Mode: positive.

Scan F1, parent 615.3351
84.0807	3
86.0964	13	C5H12N+
129.1019	4
159.0765	8	C6H11N2O3+
183.1492	100	C10H19N2O+
187.0710	4
211.1441	48	C11H19N2O2+
215.1391	8	C10H19N2O3+
229.1556	2
233.1494	6	C10H21N2O4+
241.1179	3
258.1434	2
284.1234	5	C12H18N3O5+
286.1410	4
312.1915	10	C15H26N3O4+
330.2022	99	C15H28N3O5+
330.2478	3
355.1942	2
383.1920	3
388.2189	2
429.2740	3
496.2767	4	C23H38N5O7+ loss of C4H9NO3
Which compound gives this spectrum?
Ion C27H47N6O10+, likely [M+H]+ of C27H46N6O10; structure open. tR 202 s.

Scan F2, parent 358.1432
61.0104	3
70.0649	47	C4H8N+
84.0442	4	C4H6NO+
86.0962	2
104.0526	2
116.0704	100	C5H10NO2+
122.0598	3
167.0816	40	C8H11N2O2+ loss of C7H13NO3S
Best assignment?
Ion C15H24N3O5S+, likely [M+H]+ of C15H23N3O5S; structure open. tR 207 s.
Chance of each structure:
  CSCCC(NC(=O)C1CCC(=O)N1)C(=O)N1CCCC1C(=O)O as [M+H]+ (in silico) 0.20
  Glu-Met-Pro, CSCCC(NC(=O)C(N)CCC(=O)O)C(=O)N1CCCC1C(=O)O as [M+H-H2O]+ 0.05
  not listed 0.75

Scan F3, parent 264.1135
55.9342	4
67.9969	4
70.0649	26	C4H8N+ loss of C12H6N2O
71.0685	6
84.0806	5
116.0705	5
116.9969	5
120.0807	7	C8H10N+ loss of C8H4N2O
121.0842	4
219.0922	39	C15H11N2+ loss of CH3NO
221.1070	4	C15H13N2+ loss of HNCO
247.0875	11	C16H11N2O+ loss of NH3
262.0979	6
264.1141	100	C16H14N3O+ precursor
Which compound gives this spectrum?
Ion formula probably C16H14N3O+. tR 207 s.

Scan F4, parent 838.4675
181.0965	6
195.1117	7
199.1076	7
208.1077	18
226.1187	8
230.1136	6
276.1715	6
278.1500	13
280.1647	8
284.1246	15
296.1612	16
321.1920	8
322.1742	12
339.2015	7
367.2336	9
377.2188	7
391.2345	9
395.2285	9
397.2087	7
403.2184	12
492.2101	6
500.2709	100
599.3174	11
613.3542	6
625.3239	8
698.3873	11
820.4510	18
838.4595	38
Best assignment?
Unassigned. tR 208 s.

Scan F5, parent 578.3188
86.0964	9	C5H12N+
110.0712	2
127.0866	5	C6H11N2O+
136.0756	15	C8H10NO+
175.0898	2
183.1491	88	C10H19N2O+
201.1231	3
211.1441	52	C11H19N2O2+
219.1337	9	C9H19N2O4+
235.1443	16	C13H19N2O2+
263.1389	5	C14H19N2O3+
298.1761	10	C14H24N3O4+
316.1865	100	C14H26N3O5+
Best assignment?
Ion C28H44N5O8+, likely [M+H]+ of C28H43N5O8; structure open. tR 209 s.

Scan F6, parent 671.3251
84.0440	3
84.0805	3
86.0960	6	C5H12N+
98.0596	5	C5H8NO+
102.0546	2
126.0550	5	C6H8NO2+
181.0611	3
195.1130	5	C10H15N2O2+
197.1281	4	C10H17N2O2+
199.0709	2
199.1077	6	C9H15N2O3+
211.1444	3
227.1023	22	C10H15N2O4+
243.1338	6	C11H19N2O4+
245.1123	3
296.1248	7	C13H18N3O5+
296.1599	3
311.2163	4
324.1555	14	C15H22N3O5+
342.1658	13	C15H24N3O6+
358.1967	28	C16H28N3O6+
455.2499	100
494.2418	5
522.2169	3
538.2635	5
540.2399	6
627.2789	2
653.3016	3
What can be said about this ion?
Ion C29H47N6O12+, likely [M+H]+ of C29H46N6O12; structure open. Class: Polypeptides. tR 209 s.

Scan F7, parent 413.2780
70.0650	100	C4H8N+
72.0807	4	C4H10N+
84.0443	4
84.0806	3
86.0963	25	C5H12N+
98.0602	3
110.0713	2
116.0704	6	C5H10NO2+
120.0807	5	C8H10N+
129.1023	4
132.0809	3
141.1023	12	C7H13N2O+
152.0946	2
169.0974	14	C8H13N2O2+
175.1184	2
183.1495	38	C10H19N2O+
198.1603	7	C10H20N3O+
199.1233	2
201.1237	7	C9H17N2O3+
203.1394	4	C9H19N2O3+
211.1445	12	C11H19N2O2+
217.1341	17	C13H17N2O+ loss of C7H20N2O4
245.1291	5
254.1878	3
270.1610	13	C18H22O2+•
298.1563	33
300.1935	16
413.2787	8	C20H37N4O5+ precursor
What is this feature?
Ion C20H37N4O5+, likely [M+H]+ of C20H36N4O5; structure open. tR 211 s.

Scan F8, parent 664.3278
86.0966	4	C5H12N+
120.0810	3
129.1021	3	C6H13N2O+
171.1495	2
191.1664	2
203.1020	3
244.1308	3
308.1591	6
325.0594	5
390.2118	12
391.1982	3
395.1569	4
406.2448	2
418.2056	6
419.1913	3
422.1136	4
436.2169	38
446.4878	2
451.1284	3
482.7571	2
519.2534	18	C22H36N6NaO7+ loss of C6H11NO3
547.2459	5
565.2591	78
664.3265	100	C28H47N7NaO10+ precursor
Which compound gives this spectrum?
Ion C28H47N7NaO10+, likely [M+Na]+ of C28H47N7O10; structure open. tR 212 s.

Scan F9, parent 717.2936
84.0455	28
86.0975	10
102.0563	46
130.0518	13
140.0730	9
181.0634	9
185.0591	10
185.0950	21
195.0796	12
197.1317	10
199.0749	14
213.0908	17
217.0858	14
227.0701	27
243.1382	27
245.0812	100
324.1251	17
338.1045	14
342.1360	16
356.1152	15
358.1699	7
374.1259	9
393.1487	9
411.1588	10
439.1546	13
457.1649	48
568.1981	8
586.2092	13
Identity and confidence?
No confident match or formula. tR 213 s.

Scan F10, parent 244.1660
56.0494	2
70.0650	100	C4H8N+ loss of C7H14N2O3
84.0442	64	C4H6NO+ loss of C7H16N2O2
84.0806	22	C5H10N+ loss of C6H12N2O3
85.0476	33
86.0962	59	C5H12N+ loss of C6H10N2O3
87.0996	45
120.0808	3
129.1022	5	C6H13N2O+ loss of C5H9NO2
130.0862	7	C6H12NO2+ loss of C5H10N2O
132.1019	10	C6H14NO2+ loss of C5H8N2O
133.1053	12
147.1128	5	C6H15N2O2+ loss of C5H7NO
198.1321	6
What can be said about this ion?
Ion C11H22N3O3+, likely [M+H]+ of C11H21N3O3; structure open. tR 213 s.
Chance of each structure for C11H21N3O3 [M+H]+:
  prolyllysine, NCCCCC(NC(=O)C1CCCN1)C(=O)O 0.45
  not listed 0.55

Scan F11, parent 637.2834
84.0445	5	C4H6NO+
84.0811	5	C5H10N+
86.0963	14	C5H12N+
110.0710	11	C5H8N3+
120.0812	6	C8H10N+
141.1020	5	C7H13N2O+
147.0767	6	C5H11N2O3+
157.0971	24	C7H13N2O2+
159.9829	5
160.0869	5	C9H10N3+
166.0864	8	C9H12NO2+
185.0924	32	C8H13N2O3+
189.0878	5
217.0818	21	C8H13N2O5+
243.1109	5
244.1297	24	C10H18N3O4+
244.1654	5	C11H22N3O3+
245.1317	10
253.1188	22
288.1201	5
314.1715	6	C14H24N3O5+
329.1702	5	C15H25N2O6+
332.1625	8
341.1830	42
342.1856	18
343.1872	12
350.1722	100
421.2096	11
Which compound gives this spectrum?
Ion C28H41N6O11+, likely [M+H]+ of C28H40N6O11; structure open. tR 214 s.

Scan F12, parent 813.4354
159.0763	8	C6H11N2O3+
171.1126	7	C8H15N2O2+
183.1490	62	C10H19N2O+
187.0711	6	C7H11N2O4+
199.1076	10	C9H15N2O3+
211.1440	41	C11H19N2O2+
215.1389	13	C10H19N2O3+
217.1181	62	C9H17N2O4+
228.1705	4
241.1185	5
268.1655	9	C13H22N3O3+
284.1242	5
286.1396	5	C12H20N3O5+
294.1814	24	C15H24N3O3+
300.1552	6	C13H22N3O5+
312.1918	87
318.1658	41
383.1925	7
387.1881	6
496.2756	11
498.2544	12
510.2906	10
528.3009	100
569.3280	7
579.3122	9
597.3223	60
627.3692	6
813.4297	10	C36H61N8O13+ precursor
Identity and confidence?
Ion C36H61N8O13+, likely [M+H]+ of C36H60N8O13; structure open. tR 215 s.

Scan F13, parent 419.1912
70.0651	15	C4H8N+
72.0807	7	C4H10N+
86.0963	5	C5H12N+
209.0535	11	C7H10N2NaO4+
306.1063	100	C12H17N3NaO5+ loss of C6H11NO
419.1902	31	C18H28N4NaO6+ precursor
Annotation?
Ion C18H28N4NaO6+, likely [M+Na]+ of C18H28N4O6; structure open. tR 216 s.
Chance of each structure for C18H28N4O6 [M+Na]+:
  CCC(C)C(NC(=O)C1CCCN1C(=O)CNC(=O)C1CCC(=O)N1)C(=O)O (in silico) 0.10
  CC(C)CC(NC(=O)C1CCCN1C(=O)CNC(=O)C1CCC(=O)N1)C(=O)O (in silico) 0.04
  not listed 0.86

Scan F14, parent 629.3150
86.0961	6	C5H12N+
102.0544	2
127.0862	6	C6H11N2O+
132.1015	3
155.0811	25	C7H11N2O2+
159.0760	4	C6H11N2O3+
187.0711	7	C7H11N2O4+
187.1075	6	C8H15N2O3+
197.1281	6	C10H17N2O2+
243.1338	18	C11H19N2O4+
256.1288	7	C11H18N3O4+
261.1450	3
284.1243	51	C12H18N3O5+
300.1557	2
302.1347	6	C12H20N3O6+
318.1659	5	C13H24N3O6+
369.2130	3
397.2093	5
415.2193	100	C18H31N4O7+
Best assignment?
Ion C27H45N6O11+, likely [M+H]+ of C27H44N6O11; structure open. tR 217 s.

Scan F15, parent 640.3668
86.0965	38	C5H12N+
87.0553	22	C3H7N2O+
98.0600	5	C5H8NO+
167.0815	5	C8H11N2O2+
183.1494	100	C10H19N2O+
184.1084	10	C8H14N3O2+
195.0767	14	C9H11N2O3+
211.1445	62	C11H19N2O2+
212.1034	76	C9H14N3O3+
219.1342	8
244.1296	12
266.1494	7	C13H20N3O3+
280.1674	5
307.1769	9	C15H23N4O3+
308.1610	22
309.1559	14	C14H21N4O4+
312.1563	7
316.1870	74
325.1874	60	C15H25N4O4+
394.2456	8	C19H32N5O4+
395.1946	6
405.2134	11
422.2405	19	C20H32N5O5+
430.2301	14	C18H32N5O7+
507.3283	11
527.2805	19	C23H39N6O8+ loss of C6H11NO
535.3218	12	C26H43N6O6+ loss of C3H7NO3
640.3646	46	C29H50N7O9+ precursor
What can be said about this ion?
Ion C29H50N7O9+, likely [M+H]+ of C29H49N7O9; structure open. tR 218 s.

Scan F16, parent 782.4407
86.0963	5	C5H12N+
98.0599	3
126.0549	3
147.0764	3
167.1180	2
183.1493	5	C10H19N2O+
195.1130	3
200.1395	10	C9H18N3O2+
211.1443	5	C11H19N2O2+
228.1347	3
248.1245	11
308.1976	13	C16H26N3O3+
312.1926	5
325.1877	4
373.1729	2
391.2354	4
409.2459	9
427.2564	3
440.2514	3
458.2615	9
537.3033	4
555.3141	100
636.3716	3
782.4401	3	C35H60N9O11+ precursor
Annotation?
Ion C35H60N9O11+, likely [M+H]+ of C35H59N9O11; structure open. tR 221 s.
Chance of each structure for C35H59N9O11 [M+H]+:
  CCC(C)C(NC(=O)C(N)CC(N)=O)C(=O)N1CCCC1C(=O)N1CCCC1C(=O)NC(CC(C)C)C(=O)NC(C(=O)NC(CCC(N)=O)C(=O)O)C(C)O 0.43
  not listed 0.57

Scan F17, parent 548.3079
72.0807	3
86.0963	6	C5H12N+
136.0757	11	C8H10NO+
183.1492	51	C10H19N2O+
189.1233	10	C8H17N2O3+
211.1441	31	C11H19N2O2+
217.1337	5	C13H17N2O+
223.1078	3
235.1443	13	C13H19N2O2+
244.1290	6	C10H18N3O4+
245.1293	3
263.1391	4	C14H19N2O3+
286.1762	100	C13H24N3O4+
320.1605	8	C16H22N3O4+
What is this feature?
Ion C27H42N5O7+, likely [M+H]+ of C27H41N5O7; structure open. Class: Polypeptides. tR 222 s.
Chance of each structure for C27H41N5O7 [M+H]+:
  CC(C)CC(NC(=O)C1CCCN1C(=O)C(NC(=O)C(N)Cc1ccc(O)cc1)C(C)C)C(=O)NCC(=O)O (in silico) 0.06
  CCC(C)C(NC(=O)C1CCCN1C(=O)C(NC(=O)C(N)Cc1ccc(O)cc1)C(C)C)C(=O)NCC(=O)O (in silico) 0.05
  not listed 0.89

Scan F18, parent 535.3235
72.0804	11	C4H10N+
86.0960	83	C5H12N+
87.0550	5	C3H7N2O+
98.0597	17	C5H8NO+
126.0546	14	C6H8NO2+
155.1178	5	C8H15N2O+
167.1173	12	C9H15N2O+
183.1490	30	C10H19N2O+
184.1080	6	C8H14N3O2+
195.0761	6	C9H11N2O3+
195.1124	22	C10H15N2O2+
200.1390	32	C9H18N3O2+
211.1440	22	C11H19N2O2+
212.1027	37	C9H14N3O3+
212.1389	5	C10H18N3O2+
226.1181	20	C10H16N3O3+
280.2025	13	C15H26N3O2+
307.1763	7	C15H23N4O3+
308.1570	5	C10H22N5O6+
308.1970	100	C16H26N3O3+
309.1567	7
310.2123	6	C16H28N3O3+
325.1874	16	C15H25N4O4+
394.2449	9	C19H32N5O4+ loss of C7H11NO2
405.2140	6	C20H29N4O5+ loss of C6H14N2O
422.2404	16	C20H32N5O5+ loss of C6H11NO
507.3290	7	C25H43N6O5+ loss of CO
535.3168	9
Identity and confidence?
Ion C26H43N6O6+, likely [M+H]+ of C26H42N6O6; structure open. tR 222 s.

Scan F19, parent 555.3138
86.0962	68	C5H12N+
98.0599	43	C5H8NO+
126.0548	29	C6H8NO2+
130.0497	18	C5H8NO3+
147.0763	49	C5H11N2O3+
167.1178	18	C9H15N2O+
170.0446	8	C7H8NO4+
183.1491	62	C10H19N2O+
195.1127	22	C10H15N2O2+
211.1441	43	C11H19N2O2+
213.0869	7	C9H13N2O4+
215.1391	10	C10H19N2O3+
230.1138	21	C9H16N3O4+
231.0977	11	C9H15N2O5+
245.1132	14	C10H17N2O5+
248.1241	100	C9H18N3O5+
258.1089	6	C10H16N3O5+
294.1816	11	C15H24N3O3+
308.1969	47	C16H26N3O3+
312.1921	36	C15H26N3O4+
343.1973	10	C15H27N4O5+
365.2182	9
391.2331	10
409.2451	23	C20H33N4O5+ loss of C5H10N2O3
427.2549	13	C20H35N4O6+ loss of C5H8N2O2
440.2504	10	C20H34N5O6+ loss of C5H9NO2
458.2606	31	C20H36N5O7+ loss of C5H7NO
555.3128	97	C25H43N6O8+ precursor
What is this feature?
Ion C25H43N6O8+, likely [M+H]+ of C25H42N6O8; structure open. tR 224 s.
Chance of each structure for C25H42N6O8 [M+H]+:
  CC(C)CC(NC(=O)C1CCCN1C(=O)C1CCCN1)C(=O)NC(C(=O)NC(CCC(N)=O)C(=O)O)C(C)O (in silico) 0.09
  CCC(C)C(NC(=O)C1CCCN1C(=O)C1CCCN1)C(=O)NC(C(=O)NC(CCC(N)=O)C(=O)O)C(C)O (in silico) 0.05
  not listed 0.86

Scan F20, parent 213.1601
53.0388	3
55.0181	11	C3H3O+ loss of C8H18N2O
55.0545	33	C4H7+ loss of C7H14N2O2
57.0701	5	C4H9+ loss of C7H12N2O2
67.0545	17	C5H7+ loss of C6H14N2O2
69.0701	24	C5H9+ loss of C6H12N2O2
70.0654	11	C4H8N+ loss of C7H13NO2
71.0494	4	C4H7O+ loss of C7H14N2O
72.0810	100	C4H10N+ loss of C7H11NO2
79.0546	9	C6H7+ loss of C5H14N2O2
81.0702	20	C6H9+ loss of C5H12N2O2
83.0496	4	C5H7O+ loss of C6H14N2O
86.0968	45	C5H12N+ loss of C6H9NO2
91.0546	5	C7H7+ loss of C4H14N2O2
93.0703	12	C7H9+ loss of C4H12N2O2
95.0497	3
95.0860	19	C7H11+ loss of C4H10N2O2
97.0290	4	C5H5O2+ loss of C6H16N2
97.0652	27	C6H9O+ loss of C5H12N2O
97.1017	3
99.0445	5	C5H7O2+ loss of C6H14N2
105.0704	5	C8H9+ loss of C3H12N2O2
107.0861	8	C8H11+ loss of C3H10N2O2
109.1018	5	C8H13+ loss of C3H8N2O2
121.1018	3
133.1020	4
143.0348	10
195.1395	5
Which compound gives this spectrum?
Composition C11H21N2O2+; not identified further. tR 224 s.

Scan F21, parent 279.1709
56.0495	3
69.0697	9	C5H9+
70.0649	8	C4H8N+
84.0441	2
86.0962	100	C5H12N+ loss of C10H11NO3
91.0540	2
93.0699	4	C7H9+ loss of C8H14N2O3
113.1072	5	C6H13N2+ loss of C9H10O3
120.0806	10	C8H10N+ loss of C7H13NO3
121.0646	46	C8H9O+ loss of C7H14N2O2
132.1021	6	C6H14NO2+ loss of C9H9NO
136.0757	4	C8H10NO+ loss of C7H13NO2
149.0234	6	C8H5O3+ loss of C7H18N2
159.1129	8	C7H15N2O2+ loss of C8H8O
166.0863	2
201.0465	2
219.0574	21
233.1654	3
279.1721	7	C15H23N2O3+ precursor
Which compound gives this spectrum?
Composition C15H23N2O3+; not identified further. tR 225 s.
Chance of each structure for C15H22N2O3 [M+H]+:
  H-Ile-Phe, CCC(C)C(N)C(=O)NC(Cc1ccccc1)C(=O)O 0.07
  H-Leu-Phe-OH, CC(C)CC(N)C(=O)NC(Cc1ccccc1)C(=O)O 0.03
  not listed 0.90

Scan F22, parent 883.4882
98.0599	2
126.0544	3
167.1174	3
183.1487	6	C10H19N2O+
195.1129	4
200.1388	11	C9H18N3O2+
211.1434	4
212.1390	2
230.1128	9	C9H16N3O4+
284.1249	5
308.1965	14	C16H26N3O3+
312.1913	4	C15H26N3O4+
325.1871	2
331.1622	2
349.1719	3
365.2173	2
391.2339	7
409.2438	7
422.2394	2
537.3016	6
555.3125	9
559.3071	6
636.3675	4
638.3479	5
644.3347	3
656.3601	100	C29H50N7O10+
764.4275	2
883.4836	6	C39H67N10O13+ precursor
Best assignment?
Ion C39H67N10O13+, likely [M+H]+ of C39H66N10O13; structure open. Class: Polypeptides. tR 226 s.

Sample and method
Species: Escherichia coli
MS platform: Orbitrap ID-X
Extract: methanol pellet extraction
Method: Orbitrap ID-X LC-MS/MS
Medium: LB
Project: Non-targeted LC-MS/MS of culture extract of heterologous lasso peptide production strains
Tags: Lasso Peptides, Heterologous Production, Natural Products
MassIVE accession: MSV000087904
